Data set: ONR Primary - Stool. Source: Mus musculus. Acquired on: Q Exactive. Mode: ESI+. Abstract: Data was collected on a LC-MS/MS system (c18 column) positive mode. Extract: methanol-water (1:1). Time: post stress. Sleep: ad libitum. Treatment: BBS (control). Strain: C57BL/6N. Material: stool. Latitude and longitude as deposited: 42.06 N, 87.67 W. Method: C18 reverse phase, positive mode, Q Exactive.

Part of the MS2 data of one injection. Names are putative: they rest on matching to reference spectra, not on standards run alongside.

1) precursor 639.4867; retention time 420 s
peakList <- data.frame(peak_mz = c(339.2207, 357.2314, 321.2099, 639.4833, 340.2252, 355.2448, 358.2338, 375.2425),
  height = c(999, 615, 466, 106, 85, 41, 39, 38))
Unassigned.

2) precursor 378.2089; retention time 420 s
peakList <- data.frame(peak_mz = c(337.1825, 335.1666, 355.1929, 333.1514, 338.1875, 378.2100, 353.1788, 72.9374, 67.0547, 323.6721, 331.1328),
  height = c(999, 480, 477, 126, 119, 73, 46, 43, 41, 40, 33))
Unassigned.

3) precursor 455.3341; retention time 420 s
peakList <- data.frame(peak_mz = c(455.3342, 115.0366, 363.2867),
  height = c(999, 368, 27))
C24H48NaO6+; most likely C24H48O6 as [M+Na]+. No structure assigned. Class: Fatty Acyls. (p = 1.00).
Peak formulas, by exact mass: m/z 115.0366 C3H8NaO3+; m/z 363.2867 C21H40NaO3+ (loss of C3H8O3); m/z 455.3342 C24H48NaO6+ precursor

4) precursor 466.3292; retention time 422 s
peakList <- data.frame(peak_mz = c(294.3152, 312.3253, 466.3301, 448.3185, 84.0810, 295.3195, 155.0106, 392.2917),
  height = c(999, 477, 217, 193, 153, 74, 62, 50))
C23H49NO6P+; most likely C23H48NO6P as [M+H]+. No structure assigned. (p = 0.95).
Peak formulas, by exact mass: m/z 84.0810 C5H10N+; m/z 155.0106 C3H8O5P+; m/z 294.3152 C20H40N+; m/z 312.3253 C20H42NO+; m/z 392.2917 C20H43NO4P+ (loss of C3H6O2); m/z 448.3185 C23H47NO5P+ (loss of H2O); m/z 466.3301 C23H49NO6P+ precursor

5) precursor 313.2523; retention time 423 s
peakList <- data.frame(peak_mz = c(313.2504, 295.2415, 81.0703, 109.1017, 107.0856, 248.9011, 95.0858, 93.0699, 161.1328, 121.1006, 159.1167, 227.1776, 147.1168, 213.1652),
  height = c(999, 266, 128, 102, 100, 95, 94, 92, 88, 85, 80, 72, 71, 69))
Unassigned.

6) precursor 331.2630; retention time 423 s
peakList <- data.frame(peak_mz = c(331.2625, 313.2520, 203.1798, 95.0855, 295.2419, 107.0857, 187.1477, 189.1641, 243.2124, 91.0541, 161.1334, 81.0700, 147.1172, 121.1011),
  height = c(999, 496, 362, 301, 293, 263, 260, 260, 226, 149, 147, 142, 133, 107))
The ion is C22H35O2+. (p = 0.99).
Peak formulas, by exact mass: m/z 81.0700 C6H9+; m/z 91.0541 C7H7+; m/z 95.0855 C7H11+; m/z 107.0857 C8H11+; m/z 121.1011 C9H13+; m/z 147.1172 C11H15+; m/z 161.1334 C12H17+; m/z 187.1477 C14H19+; m/z 189.1641 C14H21+; m/z 203.1798 C15H23+; m/z 295.2419 C22H31+ (loss of 2 H2O); m/z 313.2520 C22H33O+ (loss of H2O); m/z 331.2625 C22H35O2+ precursor

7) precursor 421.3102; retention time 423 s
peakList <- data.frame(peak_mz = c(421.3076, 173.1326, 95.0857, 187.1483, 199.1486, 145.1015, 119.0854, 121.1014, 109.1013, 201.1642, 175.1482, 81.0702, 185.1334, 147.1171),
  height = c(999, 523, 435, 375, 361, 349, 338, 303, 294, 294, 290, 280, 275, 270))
Unassigned.

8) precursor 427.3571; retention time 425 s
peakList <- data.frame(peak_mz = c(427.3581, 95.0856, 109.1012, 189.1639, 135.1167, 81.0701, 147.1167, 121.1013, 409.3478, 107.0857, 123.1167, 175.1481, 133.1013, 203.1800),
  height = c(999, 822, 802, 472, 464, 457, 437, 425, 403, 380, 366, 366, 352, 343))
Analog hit: 24(S)-hydroxycholesterol | CC(C)C(O)CCC(C)C1CCC2C3CC=C4CC(O)CCC4(C)C3CCC12C | [M+H-H2O]+ | delta +42.0106 | +C2H2O. 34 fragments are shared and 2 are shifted. Ion formula C29H47O2+. The formula is firmer than the structure.
Peak formulas, by exact mass: m/z 81.0701 C6H9+; m/z 95.0856 C7H11+; m/z 107.0857 C8H11+; m/z 109.1012 C8H13+; m/z 121.1013 C9H13+; m/z 123.1167 C9H15+; m/z 133.1013 C10H13+; m/z 135.1167 C10H15+; m/z 147.1167 C11H15+; m/z 175.1481 C13H19+; m/z 189.1639 C14H21+; m/z 203.1800 C15H23+; m/z 409.3478 C29H45O+ (loss of H2O); m/z 427.3581 C29H47O2+ precursor

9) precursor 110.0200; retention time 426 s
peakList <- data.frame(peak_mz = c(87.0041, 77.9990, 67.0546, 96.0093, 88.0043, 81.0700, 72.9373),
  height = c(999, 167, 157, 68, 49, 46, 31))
Not annotated.

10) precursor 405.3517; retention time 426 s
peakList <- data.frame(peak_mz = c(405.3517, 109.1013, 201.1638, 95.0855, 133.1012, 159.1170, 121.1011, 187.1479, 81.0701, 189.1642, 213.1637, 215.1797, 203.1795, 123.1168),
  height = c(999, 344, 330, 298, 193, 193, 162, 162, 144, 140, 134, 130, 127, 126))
The ion is C30H45+. (p = 0.98).
Peak formulas, by exact mass: m/z 81.0701 C6H9+; m/z 95.0855 C7H11+; m/z 109.1013 C8H13+; m/z 121.1011 C9H13+; m/z 123.1168 C9H15+; m/z 133.1012 C10H13+; m/z 159.1170 C12H15+; m/z 187.1479 C14H19+; m/z 189.1642 C14H21+; m/z 201.1638 C15H21+; m/z 203.1795 C15H23+; m/z 213.1637 C16H21+; m/z 215.1797 C16H23+; m/z 405.3517 C30H45+ precursor

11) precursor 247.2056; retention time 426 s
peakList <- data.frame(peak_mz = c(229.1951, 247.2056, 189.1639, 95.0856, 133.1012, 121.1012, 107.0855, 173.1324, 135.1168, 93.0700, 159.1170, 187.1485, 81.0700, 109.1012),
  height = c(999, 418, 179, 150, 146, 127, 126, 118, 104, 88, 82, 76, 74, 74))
The ion is C17H27O+. (p = 1.00).
Peak formulas, by exact mass: m/z 81.0700 C6H9+; m/z 93.0700 C7H9+; m/z 95.0856 C7H11+; m/z 107.0855 C8H11+; m/z 109.1012 C8H13+; m/z 121.1012 C9H13+; m/z 133.1012 C10H13+; m/z 135.1168 C10H15+; m/z 159.1170 C12H15+ (loss of C5H12O); m/z 173.1324 C13H17+ (loss of C4H10O); m/z 187.1485 C14H19+ (loss of C3H8O); m/z 189.1639 C14H21+ (loss of C3H6O); m/z 229.1951 C17H25+ (loss of H2O); m/z 247.2056 C17H27O+ precursor
Structure candidates for C17H26O [M+H]+, most likely first: CC(=O)CC1(C)C2CC3(CC=C2C)C(C)CCC13, p=0.13; CCC=CCC=CCC=CCC=CCCC(C)=O (in silico), p=0.03; none of these, p=0.84

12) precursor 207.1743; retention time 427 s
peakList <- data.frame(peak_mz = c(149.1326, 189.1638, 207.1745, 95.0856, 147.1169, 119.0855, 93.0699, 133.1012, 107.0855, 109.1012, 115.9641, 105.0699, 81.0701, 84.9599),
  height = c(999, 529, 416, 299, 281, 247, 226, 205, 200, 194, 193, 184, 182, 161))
The ion is C14H23O+. (p = 1.00).
Peak formulas, by exact mass: m/z 81.0701 C6H9+; m/z 93.0699 C7H9+; m/z 95.0856 C7H11+; m/z 105.0699 C8H9+; m/z 107.0855 C8H11+; m/z 109.1012 C8H13+ (loss of C6H10O); m/z 119.0855 C9H11+ (loss of C5H12O); m/z 133.1012 C10H13+ (loss of C4H10O); m/z 147.1169 C11H15+ (loss of C3H8O); m/z 149.1326 C11H17+ (loss of C3H6O); m/z 189.1638 C14H21+ (loss of H2O); m/z 207.1745 C14H23O+ precursor
Structure candidates for C14H22O [M+H]+, most likely first: alpha-Irone, CC(=O)C=CC1C(C)=CCC(C)C1(C)C, p=0.10; none of these, p=0.90

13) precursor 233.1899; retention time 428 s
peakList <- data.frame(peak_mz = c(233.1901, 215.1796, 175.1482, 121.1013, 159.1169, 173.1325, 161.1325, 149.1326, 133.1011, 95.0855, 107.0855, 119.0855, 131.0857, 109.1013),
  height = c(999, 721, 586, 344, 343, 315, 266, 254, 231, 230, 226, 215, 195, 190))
The ion is C16H25O+. (p = 1.00).
Peak formulas, by exact mass: m/z 95.0855 C7H11+; m/z 107.0855 C8H11+; m/z 109.1013 C8H13+; m/z 119.0855 C9H11+; m/z 121.1013 C9H13+; m/z 131.0857 C10H11+; m/z 133.1011 C10H13+; m/z 149.1326 C11H17+ (loss of C5H8O); m/z 159.1169 C12H15+ (loss of C4H10O); m/z 161.1325 C12H17+ (loss of C4H8O); m/z 173.1325 C13H17+ (loss of C3H8O); m/z 175.1482 C13H19+ (loss of C3H6O); m/z 215.1796 C16H23+ (loss of H2O); m/z 233.1901 C16H25O+ precursor

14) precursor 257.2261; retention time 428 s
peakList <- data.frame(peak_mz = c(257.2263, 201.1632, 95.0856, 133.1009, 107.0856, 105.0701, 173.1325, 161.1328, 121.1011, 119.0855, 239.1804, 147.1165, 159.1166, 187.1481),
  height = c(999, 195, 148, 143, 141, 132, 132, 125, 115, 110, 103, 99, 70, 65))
The ion is C19H29+. (p = 1.00).
Peak formulas, by exact mass: m/z 95.0856 C7H11+; m/z 105.0701 C8H9+; m/z 107.0856 C8H11+; m/z 119.0855 C9H11+; m/z 121.1011 C9H13+; m/z 133.1009 C10H13+; m/z 147.1165 C11H15+; m/z 159.1166 C12H15+ (loss of C7H14); m/z 161.1328 C12H17+ (loss of C7H12); m/z 173.1325 C13H17+ (loss of C6H12); m/z 187.1481 C14H19+ (loss of C5H10); m/z 201.1632 C15H21+ (loss of C4H8); m/z 257.2263 C19H29+ precursor

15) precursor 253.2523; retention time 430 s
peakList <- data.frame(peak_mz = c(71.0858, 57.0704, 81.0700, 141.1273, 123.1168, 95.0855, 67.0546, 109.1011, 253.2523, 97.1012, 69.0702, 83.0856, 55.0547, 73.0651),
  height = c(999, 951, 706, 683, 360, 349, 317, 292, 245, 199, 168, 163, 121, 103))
The ion is C17H33O+. (p = 1.00).
Peak formulas, by exact mass: m/z 55.0547 C4H7+; m/z 57.0704 C4H9+; m/z 67.0546 C5H7+; m/z 69.0702 C5H9+; m/z 71.0858 C5H11+; m/z 73.0651 C4H9O+; m/z 81.0700 C6H9+; m/z 83.0856 C6H11+; m/z 95.0855 C7H11+; m/z 97.1012 C7H13+; m/z 109.1011 C8H13+; m/z 123.1168 C9H15+; m/z 141.1273 C9H17O+; m/z 253.2523 C17H33O+ precursor

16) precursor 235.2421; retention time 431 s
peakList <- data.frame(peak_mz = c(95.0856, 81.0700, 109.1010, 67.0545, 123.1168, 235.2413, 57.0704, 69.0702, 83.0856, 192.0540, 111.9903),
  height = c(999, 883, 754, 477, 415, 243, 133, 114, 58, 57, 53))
The ion is C17H31+. (p = 1.00).
Peak formulas, by exact mass: m/z 57.0704 C4H9+; m/z 67.0545 C5H7+; m/z 69.0702 C5H9+; m/z 81.0700 C6H9+; m/z 83.0856 C6H11+; m/z 95.0856 C7H11+; m/z 109.1010 C8H13+; m/z 123.1168 C9H15+; m/z 235.2413 C17H31+ precursor
Structure candidates, most likely first: heptadeca-8,10-dien-7-ol, CCCCCCC=CC=CC(O)CCCCCC as [M+H-H2O]+, p=0.09; heptadeca-9,11-dien-8-ol, CCCCCC=CC=CC(O)CCCCCCC as [M+H-H2O]+, p=0.09; heptadeca-7,9-dien-6-ol, CCCCCCCC=CC=CC(O)CCCCC as [M+H-H2O]+, p=0.09; 3Z,6Z,9Z-Heptadecatriene, CCC=CCC=CCC=CCCCCCCC as [M+H]+, p=0.08; none of these, p=0.65

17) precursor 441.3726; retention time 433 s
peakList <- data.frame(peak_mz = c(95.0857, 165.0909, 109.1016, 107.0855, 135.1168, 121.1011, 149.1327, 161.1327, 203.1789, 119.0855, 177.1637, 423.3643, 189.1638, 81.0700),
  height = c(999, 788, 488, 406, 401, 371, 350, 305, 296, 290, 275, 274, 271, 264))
C30H49O2+; most likely C30H48O2 as [M+H]+. No structure assigned. (p = 0.80).
Peak formulas, by exact mass: m/z 81.0700 C6H9+; m/z 95.0857 C7H11+; m/z 107.0855 C8H11+; m/z 109.1016 C8H13+; m/z 119.0855 C9H11+; m/z 121.1011 C9H13+; m/z 135.1168 C10H15+; m/z 149.1327 C11H17+; m/z 161.1327 C12H17+; m/z 165.0909 C10H13O2+; m/z 177.1637 C13H21+; m/z 189.1638 C14H21+; m/z 203.1789 C15H23+
Structure candidates for C30H48O2 [M+H]+, most likely first: allobetulone, CC1(C)CCC23CCC4(C)C(CCC5C6(C)CCC(=O)C(C)(C)C6CCC54C)C2C1OC3, p=0.08; Canophyllal, CC1C(=O)CCC2C1(C)CCC1C2(C)CCC2(C)C3CC(C)(C)CCC3(C=O)CCC12C, p=0.06; none of these, p=0.86

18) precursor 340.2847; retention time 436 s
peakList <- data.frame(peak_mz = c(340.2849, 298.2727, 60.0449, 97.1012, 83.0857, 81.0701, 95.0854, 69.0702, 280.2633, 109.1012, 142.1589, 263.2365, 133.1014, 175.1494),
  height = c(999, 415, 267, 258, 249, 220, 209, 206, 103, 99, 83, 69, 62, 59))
The ion is C20H38NO3+. (p = 1.00).
Peak formulas, by exact mass: m/z 60.0449 C2H6NO+; m/z 69.0702 C5H9+; m/z 81.0701 C6H9+; m/z 83.0857 C6H11+; m/z 95.0854 C7H11+; m/z 97.1012 C7H13+; m/z 109.1012 C8H13+; m/z 133.1014 C10H13+; m/z 142.1589 C9H20N+; m/z 263.2365 C18H31O+ (loss of C2H7NO2); m/z 280.2633 C18H34NO+ (loss of C2H4O2); m/z 298.2727 C18H36NO2+ (loss of C2H2O); m/z 340.2849 C20H38NO3+ precursor

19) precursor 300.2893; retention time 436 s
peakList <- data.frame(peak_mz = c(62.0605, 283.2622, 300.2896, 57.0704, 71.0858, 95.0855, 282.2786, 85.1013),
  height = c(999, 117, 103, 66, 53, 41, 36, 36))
[M+H]+ of Palmitoylethanolamide (C18H37NO2); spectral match. CCCCCCCCCCCCCCCC(=O)NCCO Shorthand NAE 16:0. Chain, branch and double-bond positions are not determined.
Peak formulas, by exact mass: m/z 57.0704 C4H9+; m/z 62.0605 C2H8NO+; m/z 71.0858 C5H11+; m/z 85.1013 C6H13+; m/z 95.0855 C7H11+; m/z 282.2786 C18H36NO+ (loss of H2O); m/z 283.2622 C18H35O2+ (loss of NH3); m/z 300.2896 C18H38NO2+ precursor

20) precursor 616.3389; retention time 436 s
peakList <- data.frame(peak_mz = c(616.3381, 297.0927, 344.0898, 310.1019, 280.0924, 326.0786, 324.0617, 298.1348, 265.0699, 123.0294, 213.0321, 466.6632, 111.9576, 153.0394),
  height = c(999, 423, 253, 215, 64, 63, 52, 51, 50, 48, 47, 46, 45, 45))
No confident match or formula.

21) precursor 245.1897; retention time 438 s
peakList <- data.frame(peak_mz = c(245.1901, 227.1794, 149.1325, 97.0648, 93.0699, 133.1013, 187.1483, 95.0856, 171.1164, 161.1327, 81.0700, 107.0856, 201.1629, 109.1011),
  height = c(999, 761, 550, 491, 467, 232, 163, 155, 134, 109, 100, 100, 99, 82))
The ion is C17H25O+. (p = 1.00).
Peak formulas, by exact mass: m/z 81.0700 C6H9+; m/z 93.0699 C7H9+; m/z 95.0856 C7H11+; m/z 97.0648 C6H9O+; m/z 107.0856 C8H11+; m/z 109.1011 C8H13+; m/z 133.1013 C10H13+; m/z 149.1325 C11H17+ (loss of C6H8O); m/z 161.1327 C12H17+ (loss of C5H8O); m/z 171.1164 C13H15+ (loss of C4H10O); m/z 187.1483 C14H19+ (loss of C3H6O); m/z 201.1629 C15H21+ (loss of C2H4O); m/z 227.1794 C17H23+ (loss of H2O); m/z 245.1901 C17H25O+ precursor

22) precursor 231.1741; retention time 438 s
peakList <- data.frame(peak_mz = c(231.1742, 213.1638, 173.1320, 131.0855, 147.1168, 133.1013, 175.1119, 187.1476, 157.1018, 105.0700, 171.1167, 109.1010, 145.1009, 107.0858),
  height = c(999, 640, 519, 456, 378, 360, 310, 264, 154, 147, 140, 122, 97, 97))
The ion is C16H23O+. (p = 1.00).
Peak formulas, by exact mass: m/z 105.0700 C8H9+; m/z 107.0858 C8H11+; m/z 109.1010 C8H13+; m/z 131.0855 C10H11+; m/z 133.1013 C10H13+ (loss of C6H10O); m/z 145.1009 C11H13+ (loss of C5H10O); m/z 147.1168 C11H15+ (loss of C5H8O); m/z 157.1018 C12H13+ (loss of C4H10O); m/z 171.1167 C13H15+ (loss of C3H8O); m/z 173.1320 C13H17+ (loss of C3H6O); m/z 175.1119 C12H15O+ (loss of C4H8); m/z 187.1476 C14H19+ (loss of C2H4O); m/z 213.1638 C16H21+ (loss of H2O); m/z 231.1742 C16H23O+ precursor

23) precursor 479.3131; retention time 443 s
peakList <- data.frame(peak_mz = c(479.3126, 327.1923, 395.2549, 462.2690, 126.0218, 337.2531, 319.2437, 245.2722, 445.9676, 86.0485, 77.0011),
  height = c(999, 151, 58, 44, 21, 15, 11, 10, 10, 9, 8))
Unknown.

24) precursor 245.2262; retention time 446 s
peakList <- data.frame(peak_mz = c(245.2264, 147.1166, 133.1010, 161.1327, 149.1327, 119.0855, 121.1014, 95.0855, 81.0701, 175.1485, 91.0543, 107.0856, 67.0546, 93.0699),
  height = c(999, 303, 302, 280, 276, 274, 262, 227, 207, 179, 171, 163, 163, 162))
The ion is C18H29+. (p = 1.00).
Peak formulas, by exact mass: m/z 67.0546 C5H7+; m/z 81.0701 C6H9+; m/z 91.0543 C7H7+; m/z 93.0699 C7H9+; m/z 95.0855 C7H11+; m/z 107.0856 C8H11+; m/z 119.0855 C9H11+; m/z 121.1014 C9H13+; m/z 133.1010 C10H13+; m/z 147.1166 C11H15+ (loss of C7H14); m/z 149.1327 C11H17+ (loss of C7H12); m/z 161.1327 C12H17+ (loss of C6H12); m/z 175.1485 C13H19+ (loss of C5H10); m/z 245.2264 C18H29+ precursor

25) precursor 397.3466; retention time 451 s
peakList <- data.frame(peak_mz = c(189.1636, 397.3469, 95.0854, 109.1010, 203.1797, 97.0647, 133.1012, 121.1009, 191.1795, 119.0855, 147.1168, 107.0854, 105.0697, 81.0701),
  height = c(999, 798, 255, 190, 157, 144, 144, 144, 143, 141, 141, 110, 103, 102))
The ion is C28H45O+. (p = 0.97).
Peak formulas, by exact mass: m/z 81.0701 C6H9+; m/z 95.0854 C7H11+; m/z 97.0647 C6H9O+; m/z 105.0697 C8H9+; m/z 107.0854 C8H11+; m/z 109.1010 C8H13+; m/z 119.0855 C9H11+; m/z 121.1009 C9H13+; m/z 133.1012 C10H13+; m/z 147.1168 C11H15+; m/z 189.1636 C14H21+; m/z 191.1795 C14H23+; m/z 203.1797 C15H23+; m/z 397.3469 C28H45O+ precursor

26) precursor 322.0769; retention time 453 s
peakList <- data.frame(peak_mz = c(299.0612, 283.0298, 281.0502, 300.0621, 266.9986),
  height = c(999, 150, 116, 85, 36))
No annotation.

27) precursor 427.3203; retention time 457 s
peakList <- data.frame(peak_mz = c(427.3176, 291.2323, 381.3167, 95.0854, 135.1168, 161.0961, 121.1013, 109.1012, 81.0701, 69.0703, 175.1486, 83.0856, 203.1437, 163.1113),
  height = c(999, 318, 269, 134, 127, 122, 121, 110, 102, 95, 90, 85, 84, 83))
No annotation.

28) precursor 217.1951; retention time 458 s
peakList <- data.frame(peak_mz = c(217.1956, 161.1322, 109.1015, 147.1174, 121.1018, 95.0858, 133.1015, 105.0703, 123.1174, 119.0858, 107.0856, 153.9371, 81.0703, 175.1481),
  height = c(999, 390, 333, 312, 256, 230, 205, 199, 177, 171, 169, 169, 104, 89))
The ion is C16H25+. (p = 1.00).
Peak formulas, by exact mass: m/z 81.0703 C6H9+; m/z 95.0858 C7H11+; m/z 105.0703 C8H9+; m/z 107.0856 C8H11+; m/z 109.1015 C8H13+; m/z 119.0858 C9H11+ (loss of C7H14); m/z 121.1018 C9H13+ (loss of C7H12); m/z 123.1174 C9H15+ (loss of C7H10); m/z 133.1015 C10H13+ (loss of C6H12); m/z 147.1174 C11H15+ (loss of C5H10); m/z 161.1322 C12H17+ (loss of C4H8); m/z 175.1481 C13H19+ (loss of C3H6); m/z 217.1956 C16H25+ precursor

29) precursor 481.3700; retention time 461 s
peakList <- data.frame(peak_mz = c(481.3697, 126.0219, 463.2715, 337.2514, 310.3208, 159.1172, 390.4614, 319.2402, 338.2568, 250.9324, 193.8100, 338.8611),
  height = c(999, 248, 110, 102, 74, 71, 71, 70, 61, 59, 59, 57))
Unassigned.

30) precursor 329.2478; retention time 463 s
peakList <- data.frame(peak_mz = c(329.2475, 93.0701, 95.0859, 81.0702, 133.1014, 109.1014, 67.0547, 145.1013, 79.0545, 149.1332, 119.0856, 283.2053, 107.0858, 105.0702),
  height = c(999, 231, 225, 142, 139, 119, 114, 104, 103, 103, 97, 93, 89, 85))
The ion is C22H33O2+. (p = 1.00).
Peak formulas, by exact mass: m/z 67.0547 C5H7+; m/z 79.0545 C6H7+; m/z 81.0702 C6H9+; m/z 93.0701 C7H9+; m/z 95.0859 C7H11+; m/z 105.0702 C8H9+; m/z 107.0858 C8H11+; m/z 109.1014 C8H13+; m/z 119.0856 C9H11+; m/z 133.1014 C10H13+; m/z 145.1013 C11H13+; m/z 149.1332 C11H17+; m/z 283.2053 C20H27O+ (loss of C2H6O); m/z 329.2475 C22H33O2+ precursor
